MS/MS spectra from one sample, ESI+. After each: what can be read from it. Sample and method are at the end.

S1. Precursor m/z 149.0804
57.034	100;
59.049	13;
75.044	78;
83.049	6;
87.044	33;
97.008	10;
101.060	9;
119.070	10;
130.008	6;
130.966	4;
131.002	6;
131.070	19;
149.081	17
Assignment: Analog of Ethylene glycol diglycidyl ether (C(COCC1CO1)OCC1CO1); mass difference -26.0157, -C2H2. So [M+H]+ of C6H12O4. The formula is firmer than the structure. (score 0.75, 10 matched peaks). RT = 132 s.
Peak assignments: m/z 149.081 C6H13O4+ precursor; m/z 131.070 C6H11O3+ (H2O lost); m/z 119.070 C5H11O3+ (CH2O lost); m/z 101.060 C5H9O2+ (CH4O2 lost); m/z 87.044 C4H7O2+ (C2H6O2 lost); m/z 83.049 C5H7O+ (CH6O3 lost); m/z 75.044 C3H7O2+ (C3H6O2 lost); m/z 59.049 C3H7O+ (C3H6O3 lost); m/z 57.034 C3H5O+ (C3H8O3 lost)

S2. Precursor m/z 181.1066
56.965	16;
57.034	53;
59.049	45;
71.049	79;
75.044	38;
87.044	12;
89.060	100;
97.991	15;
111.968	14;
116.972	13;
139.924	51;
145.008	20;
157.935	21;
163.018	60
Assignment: Ion C7H17O5+, likely [M+H]+ of C7H16O5; structure open. Class: Glycerolipids. (p = 0.97). RT = 134 s.
Peak assignments: m/z 89.060 C4H9O2+ (C3H8O3 lost); m/z 87.044 C4H7O2+ (C3H10O3 lost); m/z 75.044 C3H7O2+ (C4H10O3 lost); m/z 71.049 C4H7O+ (C3H10O4 lost); m/z 59.049 C3H7O+ (C4H10O4 lost); m/z 57.034 C3H5O+ (C4H12O4 lost)
Chance of each structure for C7H16O5 [M+H]+: 3-(2-hydroxy-3-methoxypropoxy)propane-1,2-diol, COCC(O)COCC(O)CO, p=16%; 3-[(2S)-3-hydroxy-2-methoxypropoxy]propane-1,2-diol, COC(CO)COCC(O)CO, p=12%; COCC(CO)OC(CO)CO (in silico), p=5%; 2-(2-hydroxy-3-methoxypropoxy)propane-1,3-diol, COCC(O)COC(CO)CO, p=4%; none of these, p=63%

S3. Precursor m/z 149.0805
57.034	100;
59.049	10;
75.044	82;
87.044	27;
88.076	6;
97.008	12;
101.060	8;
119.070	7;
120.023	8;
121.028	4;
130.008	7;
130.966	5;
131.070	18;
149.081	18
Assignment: The ion is C6H13O4+. (p = 0.99). RT = 138 s.
Peak assignments: m/z 149.081 C6H13O4+ precursor; m/z 131.070 C6H11O3+ (H2O lost); m/z 119.070 C5H11O3+ (CH2O lost); m/z 101.060 C5H9O2+ (CH4O2 lost); m/z 87.044 C4H7O2+ (C2H6O2 lost); m/z 75.044 C3H7O2+ (C3H6O2 lost); m/z 59.049 C3H7O+ (C3H6O3 lost); m/z 57.034 C3H5O+ (C3H8O3 lost)

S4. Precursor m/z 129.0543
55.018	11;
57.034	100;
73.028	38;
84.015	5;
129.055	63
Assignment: The ion is C6H9O3+. (p = 0.99). RT = 143 s.
Peak assignments: m/z 129.055 C6H9O3+ precursor; m/z 73.028 C3H5O2+ (C3H4O lost); m/z 57.034 C3H5O+ (C3H4O2 lost); m/z 55.018 C3H3O+ (C3H6O2 lost)

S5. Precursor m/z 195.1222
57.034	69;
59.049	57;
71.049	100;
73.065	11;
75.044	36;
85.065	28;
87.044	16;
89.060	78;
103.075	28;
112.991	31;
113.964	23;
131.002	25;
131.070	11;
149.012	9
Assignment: Ion C8H19O5+, likely [M+H]+ of C8H18O5; structure open. (p = 0.97). RT = 144 s.
Peak assignments: m/z 131.070 C6H11O3+ (C2H8O2 lost); m/z 103.075 C5H11O2+ (C3H8O3 lost); m/z 89.060 C4H9O2+ (C4H10O3 lost); m/z 87.044 C4H7O2+ (C4H12O3 lost); m/z 85.065 C5H9O+ (C3H10O4 lost); m/z 75.044 C3H7O2+ (C5H12O3 lost); m/z 73.065 C4H9O+ (C4H10O4 lost); m/z 71.049 C4H7O+ (C4H12O4 lost); m/z 59.049 C3H7O+ (C5H12O4 lost); m/z 57.034 C3H5O+ (C5H14O4 lost)
Chance of each structure for C8H18O5 [M+H]+: 3-(2,3-dimethoxypropoxy)propane-1,2-diol, COCC(COCC(O)CO)OC, p=14%; 3-(3-hydroxy-2-methoxypropoxy)-2-methoxypropan-1-ol, COC(CO)COCC(CO)OC, p=5%; 1-(2-hydroxy-3-methoxypropoxy)-3-methoxypropan-2-ol, COCC(O)COCC(O)COC, p=4%; 2-(1-hydroxy-3-methoxypropan-2-yl)oxy-3-methoxypropan-1-ol, COCC(CO)OC(CO)COC, p=3%; 3-(1,3-dimethoxypropan-2-yloxy)propane-1,2-diol, COCC(COC)OCC(O)CO, p=3%; none of these, p=71%

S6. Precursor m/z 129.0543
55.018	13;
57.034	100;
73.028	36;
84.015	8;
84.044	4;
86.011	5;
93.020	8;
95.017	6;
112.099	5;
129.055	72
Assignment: The ion is C6H9O3+. (p = 0.99). RT = 149 s.
Peak assignments: m/z 129.055 C6H9O3+ precursor; m/z 73.028 C3H5O2+ (C3H4O lost); m/z 57.034 C3H5O+ (C3H4O2 lost); m/z 55.018 C3H3O+ (C3H6O2 lost)

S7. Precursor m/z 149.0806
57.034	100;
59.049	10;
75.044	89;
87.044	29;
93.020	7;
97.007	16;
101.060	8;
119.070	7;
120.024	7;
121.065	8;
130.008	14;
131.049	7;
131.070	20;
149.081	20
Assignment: The ion is C6H13O4+. (p = 0.99). RT = 153 s.
Peak assignments: m/z 149.081 C6H13O4+ precursor; m/z 131.070 C6H11O3+ (H2O lost); m/z 119.070 C5H11O3+ (CH2O lost); m/z 101.060 C5H9O2+ (CH4O2 lost); m/z 87.044 C4H7O2+ (C2H6O2 lost); m/z 75.044 C3H7O2+ (C3H6O2 lost); m/z 59.049 C3H7O+ (C3H6O3 lost); m/z 57.034 C3H5O+ (C3H8O3 lost)

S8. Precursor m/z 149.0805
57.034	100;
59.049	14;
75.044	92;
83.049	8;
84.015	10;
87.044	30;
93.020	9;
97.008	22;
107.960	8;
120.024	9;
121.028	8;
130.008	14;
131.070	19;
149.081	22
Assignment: The ion is C6H13O4+. (p = 0.99). RT = 158 s.
Peak assignments: m/z 149.081 C6H13O4+ precursor; m/z 131.070 C6H11O3+ (H2O lost); m/z 87.044 C4H7O2+ (C2H6O2 lost); m/z 83.049 C5H7O+ (CH6O3 lost); m/z 75.044 C3H7O2+ (C3H6O2 lost); m/z 59.049 C3H7O+ (C3H6O3 lost); m/z 57.034 C3H5O+ (C3H8O3 lost)

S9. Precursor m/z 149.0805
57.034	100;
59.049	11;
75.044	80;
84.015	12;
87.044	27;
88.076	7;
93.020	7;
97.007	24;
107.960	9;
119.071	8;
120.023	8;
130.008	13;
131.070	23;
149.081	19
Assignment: The ion is C6H13O4+. (p = 0.99). RT = 164 s.
Peak assignments: m/z 149.081 C6H13O4+ precursor; m/z 131.070 C6H11O3+ (H2O lost); m/z 119.071 C5H11O3+ (CH2O lost); m/z 87.044 C4H7O2+ (C2H6O2 lost); m/z 75.044 C3H7O2+ (C3H6O2 lost); m/z 59.049 C3H7O+ (C3H6O3 lost); m/z 57.034 C3H5O+ (C3H8O3 lost)

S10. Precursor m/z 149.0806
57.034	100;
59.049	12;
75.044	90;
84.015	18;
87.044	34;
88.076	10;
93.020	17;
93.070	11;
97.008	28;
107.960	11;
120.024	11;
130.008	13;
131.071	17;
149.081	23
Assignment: The ion is C6H13O4+. (p = 0.99). RT = 170 s.
Peak assignments: m/z 149.081 C6H13O4+ precursor; m/z 131.071 C6H11O3+ (H2O lost); m/z 87.044 C4H7O2+ (C2H6O2 lost); m/z 75.044 C3H7O2+ (C3H6O2 lost); m/z 59.049 C3H7O+ (C3H6O3 lost); m/z 57.034 C3H5O+ (C3H8O3 lost)

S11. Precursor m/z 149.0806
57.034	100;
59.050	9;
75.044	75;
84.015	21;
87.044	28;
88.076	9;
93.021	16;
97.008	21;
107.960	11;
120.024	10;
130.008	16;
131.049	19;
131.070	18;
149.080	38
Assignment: The ion is C6H13O4+. (p = 0.99). RT = 176 s.
Peak assignments: m/z 149.080 C6H13O4+ precursor; m/z 131.070 C6H11O3+ (H2O lost); m/z 87.044 C4H7O2+ (C2H6O2 lost); m/z 75.044 C3H7O2+ (C3H6O2 lost); m/z 59.050 C3H7O+ (C3H6O3 lost); m/z 57.034 C3H5O+ (C3H8O3 lost)

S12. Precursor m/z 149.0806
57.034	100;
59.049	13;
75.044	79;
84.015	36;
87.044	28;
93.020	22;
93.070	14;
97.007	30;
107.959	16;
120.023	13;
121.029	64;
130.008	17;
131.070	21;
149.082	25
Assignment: The ion is C6H13O4+. (p = 0.99). RT = 184 s.
Peak assignments: m/z 149.082 C6H13O4+ precursor; m/z 131.070 C6H11O3+ (H2O lost); m/z 87.044 C4H7O2+ (C2H6O2 lost); m/z 75.044 C3H7O2+ (C3H6O2 lost); m/z 59.049 C3H7O+ (C3H6O3 lost); m/z 57.034 C3H5O+ (C3H8O3 lost)

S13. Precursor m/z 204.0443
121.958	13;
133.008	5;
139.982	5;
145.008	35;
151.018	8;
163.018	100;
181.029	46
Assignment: No confident match or formula. RT = 186 s

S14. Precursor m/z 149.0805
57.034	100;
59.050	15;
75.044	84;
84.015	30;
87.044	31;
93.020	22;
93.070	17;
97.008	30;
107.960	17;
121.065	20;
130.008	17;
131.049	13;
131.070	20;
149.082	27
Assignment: The ion is C6H13O4+. (p = 0.99). RT = 190 s.
Peak assignments: m/z 149.082 C6H13O4+ precursor; m/z 131.070 C6H11O3+ (H2O lost); m/z 87.044 C4H7O2+ (C2H6O2 lost); m/z 75.044 C3H7O2+ (C3H6O2 lost); m/z 59.050 C3H7O+ (C3H6O3 lost); m/z 57.034 C3H5O+ (C3H8O3 lost)

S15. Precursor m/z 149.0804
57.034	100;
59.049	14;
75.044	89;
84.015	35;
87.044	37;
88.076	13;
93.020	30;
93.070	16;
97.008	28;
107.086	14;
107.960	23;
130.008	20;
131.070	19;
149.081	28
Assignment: The ion is C6H13O4+. (p = 0.99). RT = 196 s.
Peak assignments: m/z 149.081 C6H13O4+ precursor; m/z 131.070 C6H11O3+ (H2O lost); m/z 87.044 C4H7O2+ (C2H6O2 lost); m/z 75.044 C3H7O2+ (C3H6O2 lost); m/z 59.049 C3H7O+ (C3H6O3 lost); m/z 57.034 C3H5O+ (C3H8O3 lost)

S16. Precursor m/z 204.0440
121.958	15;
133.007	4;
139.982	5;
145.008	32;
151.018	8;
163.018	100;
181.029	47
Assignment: The ion is C14H6NO+. Possibly formed in the source. (p = 0.97). RT = 199 s

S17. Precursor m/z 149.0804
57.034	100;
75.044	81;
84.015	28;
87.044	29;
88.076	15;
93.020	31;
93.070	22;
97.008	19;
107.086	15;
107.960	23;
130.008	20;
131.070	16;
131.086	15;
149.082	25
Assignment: The ion is C6H13O4+. (p = 0.99). RT = 209 s.
Peak assignments: m/z 149.082 C6H13O4+ precursor; m/z 131.070 C6H11O3+ (H2O lost); m/z 87.044 C4H7O2+ (C2H6O2 lost); m/z 75.044 C3H7O2+ (C3H6O2 lost); m/z 57.034 C3H5O+ (C3H8O3 lost)

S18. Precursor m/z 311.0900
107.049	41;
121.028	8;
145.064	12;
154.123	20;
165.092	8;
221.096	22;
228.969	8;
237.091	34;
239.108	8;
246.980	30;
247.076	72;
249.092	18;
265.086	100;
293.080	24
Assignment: The ion is C18H15O5+. (p = 1.00). RT = 229 s.
Peak assignments: m/z 293.080 C18H13O4+ (H2O lost); m/z 265.086 C17H13O3+ (CH2O2 lost); m/z 249.092 C17H13O2+ (CH2O3 lost); m/z 247.076 C17H11O2+ (CH2O2 + H2O lost); m/z 237.091 C16H13O2+ (C2H2O3 lost); m/z 221.096 C16H13O+ (C2H2O4 lost); m/z 145.064 C10H9O+ (C8H6O4 lost); m/z 121.028 C7H5O2+ (C11H10O3 lost); m/z 107.049 C7H7O+

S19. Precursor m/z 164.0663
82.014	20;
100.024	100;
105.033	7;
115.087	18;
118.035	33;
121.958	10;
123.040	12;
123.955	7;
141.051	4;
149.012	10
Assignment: Unassigned. RT = 230 s

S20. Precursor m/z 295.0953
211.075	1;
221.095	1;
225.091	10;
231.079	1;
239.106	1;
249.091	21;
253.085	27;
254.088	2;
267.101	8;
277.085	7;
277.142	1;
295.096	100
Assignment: The ion is C18H15O4+. (p = 1.00). RT = 231 s.
Peak assignments: m/z 295.096 C18H15O4+ precursor; m/z 277.085 C18H13O3+ (H2O lost); m/z 267.101 C17H15O3+ (CO lost); m/z 253.085 C16H13O3+ (C2H2O lost); m/z 249.091 C17H13O2+ (CH2O2 lost); m/z 239.106 C16H15O2+ (C2O2 lost); m/z 225.091 C15H13O2+ (C3H2O2 lost); m/z 221.095 C16H13O+ (C2H2O3 lost); m/z 211.075 C14H11O2+ (C4H4O2 lost)

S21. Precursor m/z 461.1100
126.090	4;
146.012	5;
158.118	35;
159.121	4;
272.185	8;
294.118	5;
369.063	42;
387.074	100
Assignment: Unknown. RT = 232 s

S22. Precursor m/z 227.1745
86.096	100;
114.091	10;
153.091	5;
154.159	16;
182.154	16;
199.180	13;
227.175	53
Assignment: Ion C12H23N2O2+, likely [M+H]+ of C12H22N2O2; structure open. Class: Carboxylic acids and derivatives. (p = 0.97). RT = 233 s.
Peak assignments: m/z 227.175 C12H23N2O2+ precursor; m/z 199.180 C11H23N2O+ (CO lost); m/z 182.154 C11H20NO+ (CH3NO lost); m/z 154.159 C10H20N+ (C2H3NO2 lost); m/z 153.091 C9H13O2+ (C3H10N2 lost); m/z 114.091 C6H12NO+ (C6H11NO lost); m/z 86.096 C5H12N+ (C7H11NO2 lost)
Chance of each structure for C12H22N2O2 [M+H]+: Cyclo(L-leucyl-leucyl), CC(C)CC1NC(=O)C(CC(C)C)NC1=O, p=51%; Cyclo-(Leu-Ile), CCC(C)C1N=C(O)C(CC(C)C)N=C1O, p=4%; none of these, p=45%

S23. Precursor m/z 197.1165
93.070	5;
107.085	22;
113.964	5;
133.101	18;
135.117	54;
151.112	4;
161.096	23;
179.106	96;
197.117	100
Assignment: Neutral formula C11H16O3 ([M+H]+); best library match Loliolide, SMILES CC1(C)CC(O)CC2(C)OC(=O)C=C12. Belongs to Organoheterocyclic compounds > Benzofurans. RT = 236 s.
Peak assignments: m/z 197.117 C11H17O3+ precursor; m/z 179.106 C11H15O2+ (H2O lost); m/z 161.096 C11H13O+ (2 H2O lost); m/z 151.112 C10H15O+ (CH2O2 lost); m/z 135.117 C10H15+ (CH2O3 lost); m/z 133.101 C10H13+ (CH2O2 + H2O lost); m/z 107.085 C8H11+ (C3H6O3 lost); m/z 93.070 C7H9+ (C4H8O3 lost)

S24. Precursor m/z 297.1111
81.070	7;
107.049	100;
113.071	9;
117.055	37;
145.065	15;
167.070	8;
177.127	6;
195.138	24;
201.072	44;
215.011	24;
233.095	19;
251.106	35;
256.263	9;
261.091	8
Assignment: The ion is C18H17O4+. (p = 0.93). RT = 252 s.
Peak assignments: m/z 261.091 C18H13O2+ (2 H2O lost); m/z 251.106 C17H15O2+ (CH2O2 lost); m/z 233.095 C17H13O+ (CH2O2 + H2O lost); m/z 167.070 C9H11O3+ (C9H6O lost); m/z 145.065 C10H9O+ (C8H8O3 lost); m/z 117.055 C5H9O3+ (C13H8O lost); m/z 107.049 C7H7O+ (C11H10O3 lost); m/z 81.070 C6H9+
Chance of each structure for C18H16O4 [M+H]+: O=C(O)C(C(=O)Oc1ccc2c(c1)CCC2)c1ccccc1, p=9%; CCC1(C(=O)O)C(=O)c2ccccc2C1c1ccc(O)cc1, p=8%; none of these, p=83%

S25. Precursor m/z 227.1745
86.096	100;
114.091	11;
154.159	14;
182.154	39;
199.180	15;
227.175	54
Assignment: The ion is C12H23N2O2+. Class: Carboxylic acids and derivatives. (p = 1.00). RT = 255 s.
Peak assignments: m/z 227.175 C12H23N2O2+ precursor; m/z 199.180 C11H23N2O+ (CO lost); m/z 182.154 C11H20NO+ (CH3NO lost); m/z 154.159 C10H20N+ (C2H3NO2 lost); m/z 114.091 C6H12NO+ (C6H11NO lost); m/z 86.096 C5H12N+ (C7H11NO2 lost)

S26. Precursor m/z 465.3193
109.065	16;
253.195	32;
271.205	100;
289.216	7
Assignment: The ion is C27H45O6+. (p = 0.99). RT = 264 s.
Peak assignments: m/z 289.216 C19H29O2+ (C8H16O4 lost); m/z 271.205 C19H27O+ (C8H18O5 lost); m/z 253.195 C19H25+; m/z 109.065 C7H9O+

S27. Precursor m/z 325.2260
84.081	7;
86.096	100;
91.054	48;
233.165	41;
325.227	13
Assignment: [M]+, C21H29N2O, CC[N+](CC)(CC(=O)Nc1c(C)cccc1C)Cc1ccccc1, Denatonium [level 2]. (Carboxylic acids and derivatives). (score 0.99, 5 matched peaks). RT = 269 s.
Peak assignments: m/z 325.227 C21H29N2O+ precursor; m/z 233.165 C14H21N2O+ (C7H8 lost); m/z 91.054 C7H7+ benzyl/tropylium; m/z 86.096 C5H12N+; m/z 84.081 C5H10N+

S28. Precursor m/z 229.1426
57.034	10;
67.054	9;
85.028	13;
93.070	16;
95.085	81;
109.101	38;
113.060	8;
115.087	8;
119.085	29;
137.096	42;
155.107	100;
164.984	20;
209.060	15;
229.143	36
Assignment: Ion C12H21O4+, likely [M+H]+ of C12H20O4; structure open. (p = 0.94). RT = 270 s.
Peak assignments: m/z 229.143 C12H21O4+ precursor; m/z 155.107 C9H15O2+ (C3H6O2 lost); m/z 137.096 C9H13O+ (C3H8O3 lost); m/z 119.085 C9H11+ (C3H10O4 lost); m/z 113.060 C6H9O2+ (C6H12O2 lost); m/z 109.101 C8H13+ (C4H8O4 lost); m/z 95.085 C7H11+ (C5H10O4 lost); m/z 93.070 C7H9+ (C5H12O4 lost); m/z 85.028 C4H5O2+ (C8H16O2 lost); m/z 67.054 C5H7+ (C7H14O4 lost); m/z 57.034 C3H5O+ (C9H16O3 lost)

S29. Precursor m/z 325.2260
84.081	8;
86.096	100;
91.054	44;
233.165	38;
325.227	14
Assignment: [M]+ of Denatonium (C21H29N2O); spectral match. CC[N+](CC)(CC(=O)Nc1c(C)cccc1C)Cc1ccccc1 A positional isomer or stereoisomer could give the same spectrum. (Organic acids and derivatives / Carboxylic acids and derivatives). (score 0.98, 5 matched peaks). RT = 280 s.
Peak assignments: m/z 325.227 C21H29N2O+ precursor; m/z 233.165 C14H21N2O+ (C7H8 lost); m/z 91.054 C7H7+ benzyl/tropylium; m/z 86.096 C5H12N+; m/z 84.081 C5H10N+

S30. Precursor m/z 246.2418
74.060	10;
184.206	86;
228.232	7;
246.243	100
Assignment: Ion C14H32NO2+, likely [M+H]+ of C14H31NO2; structure open. (p = 0.94). RT = 285 s.
Peak assignments: m/z 246.243 C14H32NO2+ precursor; m/z 228.232 C14H30NO+ (H2O lost); m/z 184.206 C12H26N+ (C2H6O2 lost); m/z 74.060 C3H8NO+ (C11H24O lost)

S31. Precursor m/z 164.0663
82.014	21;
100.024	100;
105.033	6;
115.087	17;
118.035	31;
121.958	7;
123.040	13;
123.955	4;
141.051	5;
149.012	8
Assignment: Unknown. RT = 286 s

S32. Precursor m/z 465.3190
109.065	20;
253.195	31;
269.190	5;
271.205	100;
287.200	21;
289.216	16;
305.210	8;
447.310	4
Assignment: The ion is C27H45O6+. (p = 0.99). RT = 287 s.
Peak assignments: m/z 447.310 C27H43O5+ (H2O lost); m/z 305.210 C19H29O3+ (C8H16O3 lost); m/z 289.216 C19H29O2+ (C8H16O4 lost); m/z 287.200 C19H27O2+ (C8H18O4 lost); m/z 271.205 C19H27O+ (C8H18O5 lost); m/z 253.195 C19H25+; m/z 109.065 C7H9O+

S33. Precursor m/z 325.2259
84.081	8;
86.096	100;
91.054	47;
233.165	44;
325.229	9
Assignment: Denatonium, CC[N+](CC)(CC(=O)Nc1c(C)cccc1C)Cc1ccccc1; C21H29N2O, [M]+. No standard was run. Class: Carboxylic acids and derivatives. (p = 0.90). RT = 289 s.
Peak assignments: m/z 325.229 C21H29N2O+ precursor; m/z 233.165 C14H21N2O+ (C7H8 lost); m/z 91.054 C7H7+ benzyl/tropylium; m/z 86.096 C5H12N+; m/z 84.081 C5H10N+
Chance of each structure for C21H29N2O [M]+: Denatonium, CC[N+](CC)(CC(=O)Nc1c(C)cccc1C)Cc1ccccc1, p=90%; none of these, p=10%

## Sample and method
Organism or sample type: Ceratotherium simum
Instrument: Q Exactive
Study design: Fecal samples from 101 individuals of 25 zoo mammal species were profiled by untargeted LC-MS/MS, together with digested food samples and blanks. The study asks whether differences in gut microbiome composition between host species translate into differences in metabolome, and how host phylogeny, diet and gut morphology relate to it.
Material: feces
Method: LC-MS/MS, Q Exactive, DDA
Extract: 50% methanol
Dataset: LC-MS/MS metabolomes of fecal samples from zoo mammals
Tags: Feces
Repository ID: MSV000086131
